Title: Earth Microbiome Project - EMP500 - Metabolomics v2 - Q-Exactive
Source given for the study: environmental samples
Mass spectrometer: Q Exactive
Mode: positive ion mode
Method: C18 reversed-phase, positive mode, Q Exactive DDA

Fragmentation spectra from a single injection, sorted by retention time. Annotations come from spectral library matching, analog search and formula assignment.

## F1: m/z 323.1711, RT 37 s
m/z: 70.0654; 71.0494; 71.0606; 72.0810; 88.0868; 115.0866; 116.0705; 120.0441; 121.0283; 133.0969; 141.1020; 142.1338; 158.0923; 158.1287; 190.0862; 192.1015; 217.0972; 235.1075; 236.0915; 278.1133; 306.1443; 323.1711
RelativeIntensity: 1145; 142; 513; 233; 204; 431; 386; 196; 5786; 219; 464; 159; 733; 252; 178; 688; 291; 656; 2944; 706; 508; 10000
annotation: C4H8N+; -; C3H7N2+; C4H10N+; -; C5H11N2O+; C5H10NO2+; -; C7H5O2+; -; C7H13N2O+; -; C6H12N3O2+; C7H16N3O+; -; C11H14NO2+; C12H13N2O2+; C12H15N2O3+ (C3H8N2O lost); C12H14NO4+ (C3H9N3 lost); C13H16N3O4+ (C2H7N lost); C15H20N3O4+ (NH3 lost); C15H23N4O4+ (precursor)
C15H23N4O4+; most likely C15H22N4O4 as [M+H]+. No structure assigned. (p = 0.82)

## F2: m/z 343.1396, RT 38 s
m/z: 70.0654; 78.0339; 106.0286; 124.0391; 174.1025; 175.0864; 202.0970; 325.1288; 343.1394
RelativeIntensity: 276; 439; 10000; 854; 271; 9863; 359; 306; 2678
annotation: -; C5H4N+; C6H4NO+; C6H6NO2+; -; C10H11N2O+; -; -; C17H19N4O4+ (precursor)
C17H19N4O4+; most likely C17H18N4O4 as [M+H]+. No structure assigned. (p = 0.91).
Structure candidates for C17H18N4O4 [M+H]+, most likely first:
- 2,5-bis(pyridine-3-carbonylamino)pentanoic acid, O=C(NCCCC(NC(=O)c1cccnc1)C(=O)O)c1cccnc1 (0.54)
- other (0.46)

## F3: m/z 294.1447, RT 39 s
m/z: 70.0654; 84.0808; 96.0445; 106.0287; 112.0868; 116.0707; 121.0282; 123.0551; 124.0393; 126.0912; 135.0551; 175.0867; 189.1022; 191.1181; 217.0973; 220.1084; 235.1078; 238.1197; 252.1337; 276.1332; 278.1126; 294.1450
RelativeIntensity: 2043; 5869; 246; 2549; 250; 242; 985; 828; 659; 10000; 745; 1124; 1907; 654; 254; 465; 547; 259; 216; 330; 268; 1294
annotation: C4H8N+; C5H10N+; -; C6H4NO+; -; -; C7H5O2+; C6H7N2O+; C6H6NO2+; C7H12NO+; C7H7N2O+; C10H11N2O+; C11H13N2O+; C11H15N2O+; -; C11H14N3O2+ (C3H6O2 lost); C12H15N2O3+ (C2H5NO lost); -; -; -; -; C14H20N3O4+ (precursor)
C14H20N3O4+; most likely C14H19N3O4 as [M+H]+. No structure assigned. (p = 0.97).
Structure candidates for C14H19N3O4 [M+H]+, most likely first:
- CC(=O)NC(CCCCNC(=O)c1cccnc1)C(=O)O (in silico) (0.12)
- CC(=O)NCCCCC(NC(=O)c1cccnc1)C(=O)O (in silico) (0.07)
- other (0.81)

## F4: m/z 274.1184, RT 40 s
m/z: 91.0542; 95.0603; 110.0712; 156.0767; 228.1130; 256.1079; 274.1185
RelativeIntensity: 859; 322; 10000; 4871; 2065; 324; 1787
annotation: C7H7+ benzyl/tropylium; C5H7N2+; C5H8N3+ histidine immonium; C6H10N3O2+ (piece *NC(Cc1cnc[nH]1)C(=O)O); C13H14N3O+ (CH2O2 lost); C14H14N3O2+ (H2O lost); C14H16N3O3+ (precursor)
Level 2: C14H15N3O3 | [M+H]+ | O=C(Cc1ccccc1)NC(Cc1cnc[nH]1)C(=O)O

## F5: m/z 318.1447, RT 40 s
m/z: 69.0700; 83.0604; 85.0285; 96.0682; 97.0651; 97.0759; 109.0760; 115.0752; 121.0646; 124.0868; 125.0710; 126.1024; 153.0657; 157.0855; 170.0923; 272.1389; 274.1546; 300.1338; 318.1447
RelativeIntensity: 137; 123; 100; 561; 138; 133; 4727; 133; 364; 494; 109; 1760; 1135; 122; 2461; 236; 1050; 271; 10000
annotation: -; -; -; -; -; -; C6H9N2+; -; C8H9O+; C6H10N3+; -; C6H12N3+; C7H9N2O2+; -; C7H12N3O2+; C15H18N3O2+ (CH2O2 lost); C15H20N3O2+ (CO2 lost); C16H18N3O3+ (H2O lost); C16H20N3O4+ (precursor)
C16H20N3O4+; most likely C16H19N3O4 as [M+H]+. No structure assigned. Class: Carboxylic acids and derivatives. (p = 0.97).
Structure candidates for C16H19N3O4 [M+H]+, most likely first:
- COc1ccc(CC(=O)NC(Cc2cncn2C)C(=O)O)cc1 (in silico) (0.18)
- other (0.82)

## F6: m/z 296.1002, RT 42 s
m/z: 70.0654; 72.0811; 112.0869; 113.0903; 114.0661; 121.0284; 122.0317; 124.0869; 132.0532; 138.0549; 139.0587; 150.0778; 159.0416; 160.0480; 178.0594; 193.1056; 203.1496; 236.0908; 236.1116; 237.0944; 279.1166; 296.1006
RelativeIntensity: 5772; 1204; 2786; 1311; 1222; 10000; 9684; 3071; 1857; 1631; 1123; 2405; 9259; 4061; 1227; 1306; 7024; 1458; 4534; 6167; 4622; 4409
annotation: C4H8N+; C4H10N+; C5H10N3+; -; C4H8N3O+; C7H5O2+; C3H5N3NaO+; C6H10N3+; C5H7N3Na+; C7H8NO2+; -; C8H10N2O+•; C8H8NaO2+; C6H7N3NaO+; C6H9N3NaO2+; -; -; -; -; -; -; C14H15N3NaO3+ (precursor)
C14H15N3NaO3+; most likely C14H15N3O3 as [M+Na]+. No structure assigned. This ion alone may not settle the call. (p = 0.91)

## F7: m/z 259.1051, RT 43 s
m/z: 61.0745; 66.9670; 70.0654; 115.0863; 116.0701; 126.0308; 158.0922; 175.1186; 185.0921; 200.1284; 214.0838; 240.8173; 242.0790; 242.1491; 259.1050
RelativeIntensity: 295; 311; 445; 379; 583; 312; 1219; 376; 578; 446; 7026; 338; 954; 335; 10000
annotation: -; -; C4H8N+; C5H11N2O+; C5H10NO2+; C7H5NNa+; -; -; C8H13N2O3+ (C4H3Na lost); -; C11H13NNaO2+ (CH3NO lost); -; C12H13NNaO3+ (NH3 lost); -; C12H16N2NaO3+ (precursor)
The ion is C12H16N2NaO3+. This ion alone may not settle the call. (p = 0.91)

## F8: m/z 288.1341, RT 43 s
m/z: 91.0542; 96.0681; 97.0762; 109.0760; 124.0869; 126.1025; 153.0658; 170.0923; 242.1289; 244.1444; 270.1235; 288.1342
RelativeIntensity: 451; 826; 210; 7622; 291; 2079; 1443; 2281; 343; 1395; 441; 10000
annotation: C7H7+; -; -; C6H9N2+; -; C6H12N3+; C7H9N2O2+; C7H12N3O2+; C14H16N3O+ (CH2O2 lost); C14H18N3O+ (CO2 lost); C15H16N3O2+ (H2O lost); C15H18N3O3+ (precursor)
The ion is C15H18N3O3+. (p = 1.00)

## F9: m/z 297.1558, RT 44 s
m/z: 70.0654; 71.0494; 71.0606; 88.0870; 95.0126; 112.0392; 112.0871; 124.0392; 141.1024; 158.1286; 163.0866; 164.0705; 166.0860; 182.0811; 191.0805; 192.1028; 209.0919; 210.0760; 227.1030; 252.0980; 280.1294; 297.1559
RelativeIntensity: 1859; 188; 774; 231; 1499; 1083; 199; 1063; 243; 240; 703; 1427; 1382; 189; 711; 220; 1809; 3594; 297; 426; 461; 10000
annotation: C4H8N+; C4H7O+; C3H7N2+; C3H10N3+; C5H3O2+; C5H6NO2+; C5H10N3+; C6H6NO2+; C7H13N2O+; C7H16N3O+; C9H11N2O+; C9H10NO2+; C9H12NO2+; C9H12NO3+; C10H11N2O2+; C11H14NO2+; C10H13N2O3+ (C3H8N2O lost); C10H12NO4+ (C3H9N3 lost); C10H15N2O4+ (C3H6N2 lost); C11H14N3O4+ (C2H7N lost); C13H18N3O4+ (NH3 lost); C13H21N4O4+ (precursor)
Tentative composition C13H21N4O4+. (p = 0.67)

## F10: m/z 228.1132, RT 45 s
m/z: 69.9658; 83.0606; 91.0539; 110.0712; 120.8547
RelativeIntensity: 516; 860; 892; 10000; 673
annotation: -; C4H7N2+; C7H7+; C5H8N3+; -
C13H14N3O+; most likely C13H13N3O as [M+H]+. No structure assigned. (p = 0.90)

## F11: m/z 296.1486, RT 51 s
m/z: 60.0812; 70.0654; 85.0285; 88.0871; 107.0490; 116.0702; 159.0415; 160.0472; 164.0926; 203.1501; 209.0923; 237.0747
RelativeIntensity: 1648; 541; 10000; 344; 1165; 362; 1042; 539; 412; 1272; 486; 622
annotation: C3H10N+; C4H8N+; C4H5O2+; -; C7H7O+; -; -; -; C6H14NO4+; -; -; C12H13O5+ (C3H9N lost)
The ion is C15H22NO5+. Class: Fatty Acyls. (p = 1.00).
Structure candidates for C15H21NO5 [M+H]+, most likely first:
- 4-hydroxyphenylacetoylcarnitine, C[N+](C)(C)CC(CC(=O)[O-])OC(=O)Cc1ccc(O)cc1 (0.28)
- C[N+](C)(C)CC(CC(=O)[O-])OC(=O)Cc1cccc(O)c1 (in silico) (0.03)
- other (0.69)

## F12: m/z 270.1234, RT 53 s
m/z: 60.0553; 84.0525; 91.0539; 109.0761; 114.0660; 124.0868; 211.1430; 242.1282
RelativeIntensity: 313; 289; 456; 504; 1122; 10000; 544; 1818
annotation: -; -; C7H7+; C6H9N2+; C4H8N3O+; C6H10N3+; -; C14H16N3O+ (CO lost)
Tentative composition C15H16N3O2+. This ion alone may not settle the call. (p = 0.65)

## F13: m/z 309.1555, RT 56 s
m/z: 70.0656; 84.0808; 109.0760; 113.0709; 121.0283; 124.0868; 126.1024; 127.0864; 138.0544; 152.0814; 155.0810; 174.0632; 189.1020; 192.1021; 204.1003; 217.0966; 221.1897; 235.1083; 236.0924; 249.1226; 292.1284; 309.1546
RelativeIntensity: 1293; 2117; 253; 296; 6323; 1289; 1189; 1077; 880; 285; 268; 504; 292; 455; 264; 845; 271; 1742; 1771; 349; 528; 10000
annotation: C4H8N+; C5H10N+; C6H9N2+; C5H9N2O+; C7H5O2+; C6H10N3+; C6H12N3+; C6H11N2O+; C7H8NO2+; C7H10N3O+; C7H11N2O2+; -; C11H13N2O+; C11H14NO2+; -; C12H13N2O2+ (C2H8N2O2 lost); -; C12H15N2O3+ (C2H6N2O lost); C12H14NO4+ (C2H7N3 lost); C13H17N2O3+ (CH4N2O lost); C14H18N3O4+ (NH3 lost); C14H21N4O4+ (precursor)
C14H21N4O4+; most likely C14H20N4O4 as [M+H]+. No structure assigned. (p = 0.79).
Structure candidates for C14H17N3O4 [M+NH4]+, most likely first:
- Danegaptide, NCC(=O)N1CC(NC(=O)c2ccccc2)CC1C(=O)O (0.10)
- other (0.90)

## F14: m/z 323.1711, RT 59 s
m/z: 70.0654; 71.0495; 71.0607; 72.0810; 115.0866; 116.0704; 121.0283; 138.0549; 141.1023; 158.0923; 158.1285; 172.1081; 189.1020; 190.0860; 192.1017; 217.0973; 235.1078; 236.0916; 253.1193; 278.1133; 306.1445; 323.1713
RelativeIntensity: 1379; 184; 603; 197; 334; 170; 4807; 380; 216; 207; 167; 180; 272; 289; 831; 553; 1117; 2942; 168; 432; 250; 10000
annotation: C4H8N+; -; C3H7N2+; C4H10N+; C5H11N2O+; -; C7H5O2+; C7H8NO2+; C7H13N2O+; C6H12N3O2+; -; -; C11H13N2O+; C11H12NO2+; C11H14NO2+; C12H13N2O2+; C12H15N2O3+ (C3H8N2O lost); C12H14NO4+ (C3H9N3 lost); -; C13H16N3O4+ (C2H7N lost); C15H20N3O4+ (NH3 lost); C15H23N4O4+ (precursor)
C15H23N4O4+; most likely C15H22N4O4 as [M+H]+. No structure assigned. (p = 0.84)

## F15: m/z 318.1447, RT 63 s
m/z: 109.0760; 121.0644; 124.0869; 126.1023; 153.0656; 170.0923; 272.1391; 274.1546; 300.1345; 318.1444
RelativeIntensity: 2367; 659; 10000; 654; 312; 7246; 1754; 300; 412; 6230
annotation: C6H9N2+; C8H9O+; C6H10N3+; C6H12N3+; -; C7H12N3O2+; C15H18N3O2+ (CH2O2 lost); -; C16H18N3O3+ (H2O lost); C16H20N3O4+ (precursor)
C16H20N3O4+; most likely C16H19N3O4 as [M+H]+. No structure assigned. (p = 0.98).
Structure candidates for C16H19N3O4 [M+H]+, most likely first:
- COc1ccc(CC(=O)NC(Cc2cncn2C)C(=O)O)cc1 (in silico) (0.18)
- other (0.82)

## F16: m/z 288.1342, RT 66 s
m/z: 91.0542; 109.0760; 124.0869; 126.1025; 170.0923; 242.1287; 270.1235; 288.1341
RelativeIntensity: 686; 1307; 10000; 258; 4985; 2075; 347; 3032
annotation: C7H7+; C6H9N2+; C6H10N3+; C6H12N3+; C7H12N3O2+; C14H16N3O+ (CH2O2 lost); C15H16N3O2+ (H2O lost); C15H18N3O3+ (precursor)
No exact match. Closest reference: a known compound, O=C(Cc1ccccc1)NC(Cc1cnc[nH]1)C(=O)O ([M+H]+ 274.1186), shifted by +14.0157 (+CH2). Formula C15H17N3O3, [M+H]+. Probably one more CH2 (methylated form or homolog); the site is not known.

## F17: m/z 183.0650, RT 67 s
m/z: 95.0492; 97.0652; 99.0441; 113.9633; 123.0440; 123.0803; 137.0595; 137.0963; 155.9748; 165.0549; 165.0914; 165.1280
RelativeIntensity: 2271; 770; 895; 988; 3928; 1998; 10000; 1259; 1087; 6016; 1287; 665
annotation: C6H7O+ (C3H4O3 lost); C6H9O+ (C3H2O3 lost); C5H7O2+ (C4H4O2 lost); -; C7H7O2+ (C2H4O2 lost); -; C8H9O2+ (CH2O2 lost); -; -; C9H9O3+ (H2O lost); -; -
C9H11O4+; most likely C9H10O4 as [M+H]+. No structure assigned. (p = 0.95).
Structure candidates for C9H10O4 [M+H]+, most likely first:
- 3,5-Dihydroxyphenylpropionoic acid, O=C(O)CCc1cc(O)cc(O)c1 (0.29)
- other (0.71)

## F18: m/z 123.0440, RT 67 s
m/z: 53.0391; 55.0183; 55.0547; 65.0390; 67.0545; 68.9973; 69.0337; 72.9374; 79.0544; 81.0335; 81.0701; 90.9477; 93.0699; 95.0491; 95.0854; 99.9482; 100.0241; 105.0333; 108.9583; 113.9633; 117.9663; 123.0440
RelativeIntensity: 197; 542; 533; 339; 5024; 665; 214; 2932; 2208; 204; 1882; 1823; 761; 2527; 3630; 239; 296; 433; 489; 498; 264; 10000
annotation: -; C3H3O+ (C4H4O lost); -; C5H5+ (C2H2O2 lost); C5H7+ (C2O2 lost); C3HO2+ (C4H6 lost); C4H5O+ (C3H2O lost); -; C6H7+ (CO2 lost); C5H5O+ (C2H2O lost); -; -; -; C6H7O+ (CO lost); -; -; -; C7H5O+ (H2O lost); -; -; -; C7H7O2+ (precursor)
The ion is C7H7O2+. May be an in-source fragment. (p = 0.92)

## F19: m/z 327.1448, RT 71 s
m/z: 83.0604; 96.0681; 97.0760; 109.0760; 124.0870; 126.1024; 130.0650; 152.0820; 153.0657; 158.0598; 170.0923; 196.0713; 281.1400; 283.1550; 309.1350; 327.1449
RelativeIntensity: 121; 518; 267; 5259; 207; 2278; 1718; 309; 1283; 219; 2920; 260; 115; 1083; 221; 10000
annotation: -; -; C5H9N2+; C6H9N2+; -; C6H12N3+; C9H8N+; C7H10N3O+; C7H9N2O2+; C10H8NO+; C7H12N3O2+; C8H10N3O3+; -; C16H19N4O+ (CO2 lost); C17H17N4O2+ (H2O lost); C17H19N4O3+ (precursor)
The ion is C17H19N4O3+. (p = 0.98)

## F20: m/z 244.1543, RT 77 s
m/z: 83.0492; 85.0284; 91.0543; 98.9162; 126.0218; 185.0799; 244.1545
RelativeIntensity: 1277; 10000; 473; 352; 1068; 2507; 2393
annotation: C5H7O+; C4H5O2+; C7H7+; -; -; C9H13O4+ (C3H9N lost); C12H22NO4+ (precursor)
The ion is C12H22NO4+. (p = 1.00)

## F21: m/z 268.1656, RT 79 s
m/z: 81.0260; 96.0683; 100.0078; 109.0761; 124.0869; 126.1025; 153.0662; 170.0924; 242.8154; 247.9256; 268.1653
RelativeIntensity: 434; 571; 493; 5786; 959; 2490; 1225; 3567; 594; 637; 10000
annotation: -; -; -; C6H9N2+; C6H10N3+; C6H12N3+; C7H9N2O2+; C7H12N3O2+ (C6H10O lost); -; -; C13H22N3O3+ (precursor)
C13H22N3O3+; most likely C13H21N3O3 as [M+H]+. No structure assigned. Class: Carboxylic acids and derivatives. (p = 0.97).
Structure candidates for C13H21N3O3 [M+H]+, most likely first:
- CCCCCC(=O)NC(Cc1cncn1C)C(=O)O (in silico) (0.22)
- other (0.78)

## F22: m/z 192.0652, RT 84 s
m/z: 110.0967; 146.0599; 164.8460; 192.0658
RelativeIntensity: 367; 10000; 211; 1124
annotation: -; C9H8NO+ (CH2O2 lost); -; C10H10NO3+ (precursor)
[M+H]+ of C10H9NO3: 5-hydroxyindole-3-acetic acid, O=C(O)Cc1c[nH]c2ccc(O)cc12. Class: Indoles and derivatives. (p = 0.96).
Structure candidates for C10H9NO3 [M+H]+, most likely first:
- 5-hydroxyindole-3-acetic acid, O=C(O)Cc1c[nH]c2ccc(O)cc12 (0.96)
- other (0.04)

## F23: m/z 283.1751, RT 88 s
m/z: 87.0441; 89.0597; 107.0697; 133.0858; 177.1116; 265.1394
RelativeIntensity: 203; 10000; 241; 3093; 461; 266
annotation: -; C4H9O2+; -; C6H13O3+; C8H17O4+; -
The ion is C12H27O7+. Class: Organooxygen compounds. (p = 1.00)

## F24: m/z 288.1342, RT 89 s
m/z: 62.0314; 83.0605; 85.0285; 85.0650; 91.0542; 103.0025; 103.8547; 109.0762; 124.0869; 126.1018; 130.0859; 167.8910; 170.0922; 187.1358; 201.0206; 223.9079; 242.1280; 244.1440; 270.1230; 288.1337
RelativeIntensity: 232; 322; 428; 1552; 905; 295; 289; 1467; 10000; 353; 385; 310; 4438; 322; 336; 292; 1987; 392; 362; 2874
annotation: -; C4H7N2+; -; -; C7H7+; -; -; C6H9N2+; C6H10N3+; C6H12N3+; -; -; C7H12N3O2+; -; -; -; C14H16N3O+ (CH2O2 lost); -; C15H16N3O2+ (H2O lost); C15H18N3O3+ (precursor)
Level 3: related to the [M+H]+ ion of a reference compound, O=C(Cc1ccccc1)NC(Cc1cnc[nH]1)C(=O)O, with +CH2 (+14.0157 Da). That gives C15H17N3O3 ([M+H]+). Likely change: one more CH2 (methylated form or homolog). The formula is firmer than the structure.

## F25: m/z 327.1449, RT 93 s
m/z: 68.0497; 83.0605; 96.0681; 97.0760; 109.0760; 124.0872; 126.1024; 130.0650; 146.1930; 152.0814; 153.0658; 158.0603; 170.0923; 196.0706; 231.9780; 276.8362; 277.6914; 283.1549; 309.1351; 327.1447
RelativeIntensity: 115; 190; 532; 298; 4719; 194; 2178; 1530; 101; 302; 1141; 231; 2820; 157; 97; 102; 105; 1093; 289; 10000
annotation: -; C4H7N2+; -; C5H9N2+; C6H9N2+; C6H10N3+; C6H12N3+; C9H8N+; -; C7H10N3O+; C7H9N2O2+; C10H8NO+; C7H12N3O2+; -; -; -; -; C16H19N4O+ (CO2 lost); C17H17N4O2+ (H2O lost); C17H19N4O3+ (precursor)
C17H19N4O3+; most likely C17H18N4O3 as [M+H]+. No structure assigned. (p = 0.97).
Structure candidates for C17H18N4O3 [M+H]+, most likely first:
- Cn1cncc1CC(NC(=O)Cc1c[nH]c2ccccc12)C(=O)O (in silico) (0.21)
- other (0.79)
